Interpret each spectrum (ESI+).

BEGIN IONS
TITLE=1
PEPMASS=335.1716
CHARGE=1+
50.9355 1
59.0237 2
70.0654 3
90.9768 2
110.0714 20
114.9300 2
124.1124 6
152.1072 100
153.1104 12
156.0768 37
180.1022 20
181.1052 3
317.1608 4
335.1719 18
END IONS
Likely formula C16H22N4O4 ([M+H]+, ion C16H23N4O4+). Class: Carboxylic acids and derivatives. Observed at 90 s.
Structure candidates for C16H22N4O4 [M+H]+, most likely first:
  10% CCC=CC(=O)N1CCCC1C(=O)NC(Cc1cnc[nH]1)C(=O)O (in silico)
  90% something else
Fragment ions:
  110.0714 C5H8N3+
  124.1124 C8H14N+
  152.1072 C9H14NO+
  156.0768 C6H10N3O2+
  180.1022 C10H14NO2+
  317.1608 C16H21N4O3+ loss of H2O
  335.1719 C16H23N4O4+ precursor

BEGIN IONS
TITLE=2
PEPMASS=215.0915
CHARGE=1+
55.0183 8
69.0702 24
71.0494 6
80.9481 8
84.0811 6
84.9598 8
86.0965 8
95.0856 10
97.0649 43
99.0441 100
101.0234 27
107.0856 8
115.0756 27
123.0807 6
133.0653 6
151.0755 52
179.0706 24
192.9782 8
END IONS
Likely formula C10H14O5 ([M+H]+, ion C10H15O5+). Observed at 93 s.
Structure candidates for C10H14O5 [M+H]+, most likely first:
  22% 5-(2-methyl-5-oxooxolan-2-yl)-4-oxopentanoic acid, CC1(CC(=O)CCC(=O)O)CCC(=O)O1
  5% O=C1CCC(=O)OC2(O)CCCCC2O1
  3% CC1OC(=O)CCC(=O)CC(O)C2OC12
  3% CC12CCCC(CCC(=O)O)(O1)C(=O)O2
  67% something else
Fragment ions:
  55.0183 C3H3O+
  69.0702 C5H9+
  71.0494 C4H7O+
  95.0856 C7H11+
  97.0649 C6H9O+
  99.0441 C5H7O2+
  101.0234 C4H5O3+
  107.0856 C8H11+
  115.0756 C6H11O2+
  123.0807 C8H11O+ loss of C2H4O4
  133.0653 C9H9O+ loss of CH6O4
  151.0755 C9H11O2+ loss of CH2O2 + H2O
  179.0706 C10H11O3+ loss of 2 H2O

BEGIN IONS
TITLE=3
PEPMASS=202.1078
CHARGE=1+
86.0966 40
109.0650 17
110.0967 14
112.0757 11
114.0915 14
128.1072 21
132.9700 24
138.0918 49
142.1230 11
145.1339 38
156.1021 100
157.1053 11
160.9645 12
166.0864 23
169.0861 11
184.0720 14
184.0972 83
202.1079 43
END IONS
Ion formula C9H16NO4+; adduct and structure open. Observed at 94 s.
Fragment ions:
  86.0966 C5H12N+
  109.0650 C7H9O+ loss of C2H7NO3
  110.0967 C7H12N+ loss of C2H4O4
  112.0757 C6H10NO+ loss of C3H6O3
  114.0915 C6H12NO+ loss of C3H4O3
  128.1072 C7H14NO+ loss of C2H2O3
  138.0918 C8H12NO+ loss of CH2O2 + H2O
  156.1021 C8H14NO2+ loss of CH2O2
  166.0864 C9H12NO2+ loss of 2 H2O
  184.0972 C9H14NO3+ loss of H2O
  202.1079 C9H16NO4+ precursor

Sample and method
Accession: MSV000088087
